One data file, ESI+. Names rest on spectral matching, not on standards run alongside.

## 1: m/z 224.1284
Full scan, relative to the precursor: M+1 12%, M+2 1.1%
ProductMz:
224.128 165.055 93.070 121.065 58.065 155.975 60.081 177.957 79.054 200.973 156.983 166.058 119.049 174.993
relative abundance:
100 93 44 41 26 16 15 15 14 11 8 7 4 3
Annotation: Ion formula C12H18NO3+; adduct and structure open. Confidence 1.00. RT 126 s. CE 30.
Peak assignments: 58.065 = C3H8N+ | 60.081 = C3H10N+ | 79.054 = C6H7+ | 93.070 = C7H9+ | 121.065 = C8H9O+ | 165.055 = C9H9O3+ (loss of C3H9N) | 224.128 = C12H18NO3+ (precursor)

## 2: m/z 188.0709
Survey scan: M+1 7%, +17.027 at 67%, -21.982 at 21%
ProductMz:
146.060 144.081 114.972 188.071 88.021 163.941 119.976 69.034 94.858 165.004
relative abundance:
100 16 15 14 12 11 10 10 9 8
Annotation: Ion formula C11H10NO2+; adduct and structure open. Confidence 0.97. RT 126 s. CE 30.
Peak assignments: 69.034 = C4H5O+ | 144.081 = C10H10N+ (loss of CO2) | 146.060 = C9H8NO+ (loss of C2H2O) | 188.071 = C11H10NO2+ (precursor)

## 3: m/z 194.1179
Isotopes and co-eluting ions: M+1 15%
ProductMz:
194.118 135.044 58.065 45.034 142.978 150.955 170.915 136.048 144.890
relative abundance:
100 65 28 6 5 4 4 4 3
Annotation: Ion formula C11H16NO2+; adduct and structure open. Confidence 0.98. RT 127 s. CE 30.
Chance of each structure for C11H15NO2 [M+H]+: 1,3-Benzodioxolylbutanamine, CCC(N)Cc1ccc2c(c1)OCO2: 14% | none of these: 86%
Peak assignments: 45.034 = C2H5O+ | 58.065 = C3H8N+ | 135.044 = C8H7O2+ (loss of C3H9N) | 194.118 = C11H16NO2+ (precursor)

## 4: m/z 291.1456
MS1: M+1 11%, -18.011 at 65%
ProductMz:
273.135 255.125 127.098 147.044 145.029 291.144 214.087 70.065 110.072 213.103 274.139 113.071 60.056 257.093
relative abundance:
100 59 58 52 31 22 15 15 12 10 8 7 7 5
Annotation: Tentative composition C14H19N4O3+. Confidence 0.74. RT 128 s. CE 30.
Peak assignments: 70.065 = C4H8N+ | 110.072 = C5H8N3+ | 113.071 = C5H9N2O+ | 127.098 = C5H11N4+ | 145.029 = C9H5O2+ | 147.044 = C9H7O2+ | 213.103 = C13H13N2O+ (loss of CH6N2O2) | 214.087 = C13H12NO2+ (loss of CH7N3O) | 255.125 = C14H15N4O+ (loss of 2 H2O) | 273.135 = C14H17N4O2+ (loss of H2O) | 291.144 = C14H19N4O3+ (precursor)

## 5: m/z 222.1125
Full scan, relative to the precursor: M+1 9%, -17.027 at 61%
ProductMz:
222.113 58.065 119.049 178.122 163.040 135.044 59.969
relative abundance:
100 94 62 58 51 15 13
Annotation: Ion formula C12H16NO3+; adduct and structure open. Confidence 1.00. RT 128 s. CE 30.
Chance of each structure for C12H16NO3 [M]+: C[N+](C)(C)CC(=O)c1ccc(C(=O)O)cc1 (in silico): 9% | C[N+](C)(C)C(C(=O)O)C(=O)c1ccccc1 (in silico): 7% | none of these: 84%
Peak assignments: 58.065 = C3H8N+ | 119.049 = C8H7O+ | 135.044 = C8H7O2+ (loss of C4H9NO) | 163.040 = C9H7O3+ (loss of C3H9N) | 178.122 = C11H16NO+ (loss of CO2) | 222.113 = C12H16NO3+ (precursor)

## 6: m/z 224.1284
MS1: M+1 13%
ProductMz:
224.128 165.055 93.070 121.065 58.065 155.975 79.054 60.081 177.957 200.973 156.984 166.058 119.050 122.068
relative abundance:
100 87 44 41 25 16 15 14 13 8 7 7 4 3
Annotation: Ion formula C12H18NO3+; adduct and structure open. Confidence 1.00. RT 131 s. CE 30.
Peak assignments: 58.065 = C3H8N+ | 60.081 = C3H10N+ | 79.054 = C6H7+ | 93.070 = C7H9+ | 119.050 = C8H7O+ | 121.065 = C8H9O+ | 165.055 = C9H9O3+ (loss of C3H9N) | 224.128 = C12H18NO3+ (precursor)

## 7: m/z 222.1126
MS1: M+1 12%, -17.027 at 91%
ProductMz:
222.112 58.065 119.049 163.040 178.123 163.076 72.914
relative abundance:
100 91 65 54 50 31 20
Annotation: Ion formula C12H16NO3+; adduct and structure open. Confidence 1.00. RT 133 s. CE 30.
Chance of each structure for C12H16NO3 [M]+: C[N+](C)(C)CC(=O)c1ccc(C(=O)O)cc1 (in silico): 9% | C[N+](C)(C)C(C(=O)O)C(=O)c1ccccc1 (in silico): 7% | none of these: 84%
Peak assignments: 58.065 = C3H8N+ | 119.049 = C8H7O+ | 163.040 = C9H7O3+ (loss of C3H9N) | 163.076 = C10H11O2+ (loss of C2H5NO) | 178.123 = C11H16NO+ (loss of CO2) | 222.112 = C12H16NO3+ (precursor)

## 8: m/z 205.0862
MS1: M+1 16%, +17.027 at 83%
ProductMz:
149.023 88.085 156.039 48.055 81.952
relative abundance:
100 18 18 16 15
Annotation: Ion formula C12H13O3+; adduct and structure open. Confidence 0.92. RT 133 s. CE 30.
Chance of each structure for C12H14O4 [M+H-H2O]+: Monobutyl phthalate, CCCCOC(=O)c1ccccc1C(=O)O: 11% | none of these: 89%
Peak assignments: 149.023 = C8H5O3+ (loss of C4H8)

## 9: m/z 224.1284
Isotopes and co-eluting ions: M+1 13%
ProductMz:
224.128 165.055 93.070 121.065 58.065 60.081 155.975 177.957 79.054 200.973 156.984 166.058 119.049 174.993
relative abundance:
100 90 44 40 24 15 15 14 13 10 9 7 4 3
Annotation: Ion formula C12H18NO3+; adduct and structure open. Confidence 1.00. RT 135 s. CE 30.
Peak assignments: 58.065 = C3H8N+ | 60.081 = C3H10N+ | 79.054 = C6H7+ | 93.070 = C7H9+ | 119.049 = C8H7O+ | 121.065 = C8H9O+ | 165.055 = C9H9O3+ (loss of C3H9N) | 224.128 = C12H18NO3+ (precursor)

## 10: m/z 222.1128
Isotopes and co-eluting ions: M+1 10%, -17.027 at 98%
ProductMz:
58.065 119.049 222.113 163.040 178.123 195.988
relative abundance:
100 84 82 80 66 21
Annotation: Ion formula C12H16NO3+; adduct and structure open. Confidence 1.00. RT 137 s. CE 30.
Peak assignments: 58.065 = C3H8N+ | 119.049 = C8H7O+ | 163.040 = C9H7O3+ (loss of C3H9N) | 178.123 = C11H16NO+ (loss of CO2) | 222.113 = C12H16NO3+ (precursor)

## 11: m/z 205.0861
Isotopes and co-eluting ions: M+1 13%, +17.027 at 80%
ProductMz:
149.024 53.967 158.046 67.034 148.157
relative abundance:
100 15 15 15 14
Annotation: Ion formula C12H13O3+; adduct and structure open. Confidence 1.00. RT 138 s. CE 30.
Peak assignments: 149.024 = C8H5O3+ (loss of C4H8)

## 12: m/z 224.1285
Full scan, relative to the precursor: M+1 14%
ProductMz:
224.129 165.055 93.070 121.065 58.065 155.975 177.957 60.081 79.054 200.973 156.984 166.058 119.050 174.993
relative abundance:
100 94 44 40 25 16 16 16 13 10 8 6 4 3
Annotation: Ion formula C12H18NO3+; adduct and structure open. Confidence 1.00. RT 139 s. CE 30.
Peak assignments: 58.065 = C3H8N+ | 60.081 = C3H10N+ | 79.054 = C6H7+ | 93.070 = C7H9+ | 119.050 = C8H7O+ | 121.065 = C8H9O+ | 165.055 = C9H9O3+ (loss of C3H9N) | 224.129 = C12H18NO3+ (precursor)

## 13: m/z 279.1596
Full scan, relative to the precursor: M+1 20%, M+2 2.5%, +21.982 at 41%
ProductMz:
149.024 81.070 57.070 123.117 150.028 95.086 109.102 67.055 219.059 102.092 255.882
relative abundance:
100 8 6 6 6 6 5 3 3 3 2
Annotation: Tentative: Dibutyl phthalate (C16H22O4, [M+H]+), CCCCOC(=O)c1ccccc1C(=O)OCCCC, or a close isomer. The isomer Diisobutyl phthalate (CC(C)COC(=O)c1ccccc1C(=O)OCC(C)C) fits about as well. Class: Benzenoids / Benzene and substituted derivatives. RT 140 s. CE 30.
Peak assignments: 57.070 = C4H9+ | 67.055 = C5H7+ | 81.070 = C6H9+ | 95.086 = C7H11+ | 109.102 = C8H13+ | 123.117 = C9H15+ | 149.024 = C8H5O3+

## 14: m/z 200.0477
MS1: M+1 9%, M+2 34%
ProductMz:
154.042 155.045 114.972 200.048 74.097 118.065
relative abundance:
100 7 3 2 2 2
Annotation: Likely formula C9H10ClNO2 ([M+H]+, ion C9H11ClNO2+). Likely class: Carboxylic acids and derivatives. Confidence 1.00. RT 141 s. CE 30.
Chance of each structure for C9H10ClNO2 [M+H]+: Fenclonine, NC(Cc1ccc(Cl)cc1)C(=O)O: 25% | 3-chloro-phenylalanine, NC(Cc1cccc(Cl)c1)C(=O)O: 13% | 2-Chloro-phenylalanine, NC(Cc1ccccc1Cl)C(=O)O: 8% | none of these: 54%
Peak assignments: 154.042 = C8H9ClN+ (loss of CH2O2) | 200.048 = C9H11ClNO2+ (precursor)

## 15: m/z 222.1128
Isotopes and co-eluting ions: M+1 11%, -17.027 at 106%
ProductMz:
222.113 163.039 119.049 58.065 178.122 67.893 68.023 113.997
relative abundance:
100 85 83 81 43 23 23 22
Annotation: Ion formula C12H16NO3+; adduct and structure open. Confidence 1.00. RT 142 s. CE 30.
Peak assignments: 58.065 = C3H8N+ | 119.049 = C8H7O+ | 163.039 = C9H7O3+ (loss of C3H9N) | 178.122 = C11H16NO+ (loss of CO2) | 222.113 = C12H16NO3+ (precursor)

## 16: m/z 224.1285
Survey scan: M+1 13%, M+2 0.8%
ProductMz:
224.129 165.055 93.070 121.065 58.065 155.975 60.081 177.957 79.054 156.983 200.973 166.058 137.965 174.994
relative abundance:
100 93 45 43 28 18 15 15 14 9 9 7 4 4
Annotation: Ion formula C12H18NO3+; adduct and structure open. Confidence 1.00. RT 143 s. CE 30.
Peak assignments: 58.065 = C3H8N+ | 60.081 = C3H10N+ | 79.054 = C6H7+ | 93.070 = C7H9+ | 121.065 = C8H9O+ | 165.055 = C9H9O3+ (loss of C3H9N) | 224.129 = C12H18NO3+ (precursor)

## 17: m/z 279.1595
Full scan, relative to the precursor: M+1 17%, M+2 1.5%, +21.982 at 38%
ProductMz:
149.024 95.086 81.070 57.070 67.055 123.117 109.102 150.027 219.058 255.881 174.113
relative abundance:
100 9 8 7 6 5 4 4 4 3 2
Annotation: Level 3: C16H22O4 | [M+H]+ | Dibutyl phthalate or isomer | C(CC)COC(=O)c1ccccc1C(=O)OCCCC Ambiguous: Diisobutyl phthalate (CC(C)COC(=O)c1ccccc1C(=O)OCC(C)C) fits too. (Benzenoids > Benzene and substituted derivatives). RT 144 s. CE 30.
Peak assignments: 57.070 = C4H9+ | 67.055 = C5H7+ | 81.070 = C6H9+ | 95.086 = C7H11+ | 109.102 = C8H13+ | 123.117 = C9H15+ | 149.024 = C8H5O3+

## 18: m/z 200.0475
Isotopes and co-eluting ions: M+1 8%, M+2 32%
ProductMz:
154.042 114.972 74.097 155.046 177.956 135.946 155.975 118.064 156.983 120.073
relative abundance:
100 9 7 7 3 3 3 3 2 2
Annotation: Likely formula C9H10ClNO2 ([M+H]+, ion C9H11ClNO2+). Likely class: Carboxylic acids and derivatives. Confidence 1.00. RT 146 s. CE 30.
Chance of each structure for C9H10ClNO2 [M+H]+: Fenclonine, NC(Cc1ccc(Cl)cc1)C(=O)O: 25% | 3-chloro-phenylalanine, NC(Cc1cccc(Cl)c1)C(=O)O: 13% | 2-Chloro-phenylalanine, NC(Cc1ccccc1Cl)C(=O)O: 8% | none of these: 54%
Peak assignments: 154.042 = C8H9ClN+ (loss of CH2O2)

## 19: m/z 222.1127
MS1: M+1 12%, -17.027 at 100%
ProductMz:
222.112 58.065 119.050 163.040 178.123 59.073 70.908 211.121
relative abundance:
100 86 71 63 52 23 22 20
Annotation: Ion formula C12H16NO3+; adduct and structure open. Confidence 1.00. RT 146 s. CE 30.
Chance of each structure for C12H16NO3 [M]+: C[N+](C)(C)CC(=O)c1ccc(C(=O)O)cc1 (in silico): 9% | C[N+](C)(C)C(C(=O)O)C(=O)c1ccccc1 (in silico): 7% | none of these: 84%
Peak assignments: 58.065 = C3H8N+ | 119.050 = C8H7O+ | 163.040 = C9H7O3+ (loss of C3H9N) | 178.123 = C11H16NO+ (loss of CO2) | 222.112 = C12H16NO3+ (precursor)

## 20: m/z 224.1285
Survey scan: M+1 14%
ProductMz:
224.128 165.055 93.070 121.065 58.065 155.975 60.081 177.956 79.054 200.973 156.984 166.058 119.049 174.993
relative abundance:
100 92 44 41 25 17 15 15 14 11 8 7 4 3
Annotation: Ion formula C12H18NO3+; adduct and structure open. Confidence 1.00. RT 148 s. CE 30.
Peak assignments: 58.065 = C3H8N+ | 60.081 = C3H10N+ | 79.054 = C6H7+ | 93.070 = C7H9+ | 119.049 = C8H7O+ | 121.065 = C8H9O+ | 165.055 = C9H9O3+ (loss of C3H9N) | 224.128 = C12H18NO3+ (precursor)

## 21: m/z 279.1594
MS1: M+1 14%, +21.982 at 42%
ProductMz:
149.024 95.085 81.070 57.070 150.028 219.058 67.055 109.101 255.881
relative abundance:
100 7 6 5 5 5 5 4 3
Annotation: Level 2: Dibutyl phthalate | C16H22O4 | [M+H]+ | CCCCOC(=O)c1ccccc1C(=O)OCCCC Ambiguous: Diisobutyl phthalate (CC(C)COC(=O)c1ccccc1C(=O)OCC(C)C) fits too. Compound class: Benzenoids / Benzene and substituted derivatives. RT 148 s. CE 30.
Peak assignments: 57.070 = C4H9+ | 67.055 = C5H7+ | 81.070 = C6H9+ | 95.085 = C7H11+ | 109.101 = C8H13+ | 149.024 = C8H5O3+

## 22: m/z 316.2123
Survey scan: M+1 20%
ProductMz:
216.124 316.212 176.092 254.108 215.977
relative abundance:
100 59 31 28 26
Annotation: Ion formula C16H30NO5+; adduct and structure open. Confidence 0.91. RT 149 s. CE 30.
Chance of each structure for C16H29NO5 [M+H]+: COC(=O)CCC(=O)OCCN1C(C)(C)CC(O)CC1(C)C: 8% | C=C(CC(=O)OC)OOCCN1C(C)(C)CC(O)CC1(C)C: 4% | none of these: 88%
Peak assignments: 176.092 = C7H14NO4+ | 216.124 = C10H18NO4+ | 316.212 = C16H30NO5+ (precursor)

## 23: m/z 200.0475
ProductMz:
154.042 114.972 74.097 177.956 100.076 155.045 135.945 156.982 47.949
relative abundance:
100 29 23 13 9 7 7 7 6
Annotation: Likely formula C9H10ClNO2 ([M+H]+, ion C9H11ClNO2+). Likely class: Carboxylic acids and derivatives. Confidence 0.98. RT 150 s. CE 30.
Chance of each structure for C9H10ClNO2 [M+H]+: Fenclonine, NC(Cc1ccc(Cl)cc1)C(=O)O: 25% | 3-chloro-phenylalanine, NC(Cc1cccc(Cl)c1)C(=O)O: 13% | 2-Chloro-phenylalanine, NC(Cc1ccccc1Cl)C(=O)O: 8% | none of these: 54%
Peak assignments: 100.076 = C5H10NO+ (loss of C4HClO) | 154.042 = C8H9ClN+ (loss of CH2O2)

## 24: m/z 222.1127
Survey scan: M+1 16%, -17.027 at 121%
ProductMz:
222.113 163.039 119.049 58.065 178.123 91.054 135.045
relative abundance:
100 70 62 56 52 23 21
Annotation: Ion formula C12H16NO3+; adduct and structure open. Confidence 1.00. RT 151 s. CE 30.
Chance of each structure for C12H16NO3 [M]+: C[N+](C)(C)CC(=O)c1ccc(C(=O)O)cc1 (in silico): 9% | C[N+](C)(C)C(C(=O)O)C(=O)c1ccccc1 (in silico): 7% | none of these: 84%
Peak assignments: 58.065 = C3H8N+ | 91.054 = C7H7+ | 119.049 = C8H7O+ | 135.045 = C8H7O2+ (loss of C4H9NO) | 163.039 = C9H7O3+ (loss of C3H9N) | 178.123 = C11H16NO+ (loss of CO2) | 222.113 = C12H16NO3+ (precursor)

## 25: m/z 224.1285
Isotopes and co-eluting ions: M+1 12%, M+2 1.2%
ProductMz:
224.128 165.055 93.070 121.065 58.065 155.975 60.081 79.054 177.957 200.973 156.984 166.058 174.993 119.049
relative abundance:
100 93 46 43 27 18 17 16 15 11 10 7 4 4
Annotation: Ion formula C12H18NO3+; adduct and structure open. Confidence 1.00. RT 152 s. CE 30.
Peak assignments: 58.065 = C3H8N+ | 60.081 = C3H10N+ | 79.054 = C6H7+ | 93.070 = C7H9+ | 121.065 = C8H9O+ | 165.055 = C9H9O3+ (loss of C3H9N) | 224.128 = C12H18NO3+ (precursor)

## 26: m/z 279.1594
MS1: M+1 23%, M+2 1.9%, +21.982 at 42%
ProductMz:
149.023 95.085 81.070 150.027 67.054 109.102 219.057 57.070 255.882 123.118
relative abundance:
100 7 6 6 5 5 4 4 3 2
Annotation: Neutral formula C16H22O4 ([M+H]+); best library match Dibutyl phthalate, SMILES CCCCOC(=O)c1ccccc1C(=O)OCCCC. Ambiguous: Diisobutyl phthalate (CC(C)COC(=O)c1ccccc1C(=O)OCC(C)C) fits too. Class: Benzenoids / Benzene and substituted derivatives. RT 153 s. CE 30.
Peak assignments: 57.070 = C4H9+ | 67.054 = C5H7+ | 81.070 = C6H9+ | 95.085 = C7H11+ | 109.102 = C8H13+ | 123.118 = C9H15+ | 149.023 = C8H5O3+

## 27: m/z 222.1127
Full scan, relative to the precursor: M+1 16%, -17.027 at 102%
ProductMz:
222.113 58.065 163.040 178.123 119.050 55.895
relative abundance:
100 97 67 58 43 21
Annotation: Ion formula C12H16NO3+; adduct and structure open. Confidence 1.00. RT 155 s. CE 30.
Peak assignments: 58.065 = C3H8N+ | 119.050 = C8H7O+ | 163.040 = C9H7O3+ (loss of C3H9N) | 178.123 = C11H16NO+ (loss of CO2) | 222.113 = C12H16NO3+ (precursor)

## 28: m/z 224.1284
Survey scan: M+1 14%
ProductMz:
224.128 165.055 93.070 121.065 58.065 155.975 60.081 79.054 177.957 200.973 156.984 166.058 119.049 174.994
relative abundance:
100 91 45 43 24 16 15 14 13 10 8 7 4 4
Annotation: Ion formula C12H18NO3+; adduct and structure open. Confidence 1.00. RT 156 s. CE 30.
Peak assignments: 58.065 = C3H8N+ | 60.081 = C3H10N+ | 79.054 = C6H7+ | 93.070 = C7H9+ | 119.049 = C8H7O+ | 121.065 = C8H9O+ | 165.055 = C9H9O3+ (loss of C3H9N) | 224.128 = C12H18NO3+ (precursor)

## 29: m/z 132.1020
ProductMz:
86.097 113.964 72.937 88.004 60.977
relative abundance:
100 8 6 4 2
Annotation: Likely formula C6H13NO2 ([M+H]+, ion C6H14NO2+). Confidence 0.91. RT 159 s. CE 30.
Chance of each structure for C6H13NO2 [M+H]+: Isoleucine, CCC(C)C(N)C(=O)O: 30% | Leucine, CC(C)CC(N)C(=O)O: 4% | none of these: 66%
Peak assignments: 86.097 = C5H12N+ (loss of CH2O2)

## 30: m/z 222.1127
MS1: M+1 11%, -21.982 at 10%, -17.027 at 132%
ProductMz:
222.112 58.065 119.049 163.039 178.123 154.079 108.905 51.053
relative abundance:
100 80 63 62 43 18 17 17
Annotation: Ion formula C12H16NO3+; adduct and structure open. Confidence 1.00. RT 160 s. CE 30.
Chance of each structure for C12H16NO3 [M]+: C[N+](C)(C)CC(=O)c1ccc(C(=O)O)cc1 (in silico): 9% | C[N+](C)(C)C(C(=O)O)C(=O)c1ccccc1 (in silico): 7% | none of these: 84%
Peak assignments: 58.065 = C3H8N+ | 119.049 = C8H7O+ | 163.039 = C9H7O3+ (loss of C3H9N) | 178.123 = C11H16NO+ (loss of CO2) | 222.112 = C12H16NO3+ (precursor)

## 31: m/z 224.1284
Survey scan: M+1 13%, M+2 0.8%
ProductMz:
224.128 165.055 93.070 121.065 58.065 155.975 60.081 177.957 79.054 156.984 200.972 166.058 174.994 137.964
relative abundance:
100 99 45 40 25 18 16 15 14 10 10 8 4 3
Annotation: Ion formula C12H18NO3+; adduct and structure open. Confidence 1.00. RT 161 s. CE 30.
Peak assignments: 58.065 = C3H8N+ | 60.081 = C3H10N+ | 79.054 = C6H7+ | 93.070 = C7H9+ | 121.065 = C8H9O+ | 165.055 = C9H9O3+ (loss of C3H9N) | 224.128 = C12H18NO3+ (precursor)

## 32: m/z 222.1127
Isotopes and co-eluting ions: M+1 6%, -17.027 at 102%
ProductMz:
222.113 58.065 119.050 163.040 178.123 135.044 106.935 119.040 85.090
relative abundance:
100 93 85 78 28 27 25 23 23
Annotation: Ion formula C12H16NO3+; adduct and structure open. Confidence 1.00. RT 164 s. CE 30.
Peak assignments: 58.065 = C3H8N+ | 119.050 = C8H7O+ | 135.044 = C8H7O2+ (loss of C4H9NO) | 163.040 = C9H7O3+ (loss of C3H9N) | 178.123 = C11H16NO+ (loss of CO2) | 222.113 = C12H16NO3+ (precursor)

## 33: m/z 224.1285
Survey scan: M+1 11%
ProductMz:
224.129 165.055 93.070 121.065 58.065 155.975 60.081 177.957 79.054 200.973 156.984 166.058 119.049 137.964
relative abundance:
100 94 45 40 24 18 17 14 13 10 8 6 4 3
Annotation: Ion formula C12H18NO3+; adduct and structure open. Confidence 1.00. RT 165 s. CE 30.
Peak assignments: 58.065 = C3H8N+ | 60.081 = C3H10N+ | 79.054 = C6H7+ | 93.070 = C7H9+ | 119.049 = C8H7O+ | 121.065 = C8H9O+ | 165.055 = C9H9O3+ (loss of C3H9N) | 224.129 = C12H18NO3+ (precursor)

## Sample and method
MS platform: Thermo Orbitrap Exploris 120
Study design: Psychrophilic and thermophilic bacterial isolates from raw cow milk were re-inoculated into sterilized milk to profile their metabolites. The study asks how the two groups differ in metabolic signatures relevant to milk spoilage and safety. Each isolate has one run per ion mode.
Group: thermophile
Material: sterilized milk culture
Treatment: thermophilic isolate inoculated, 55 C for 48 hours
Method: positive ion mode
Strain: isolate CR2
Dataset: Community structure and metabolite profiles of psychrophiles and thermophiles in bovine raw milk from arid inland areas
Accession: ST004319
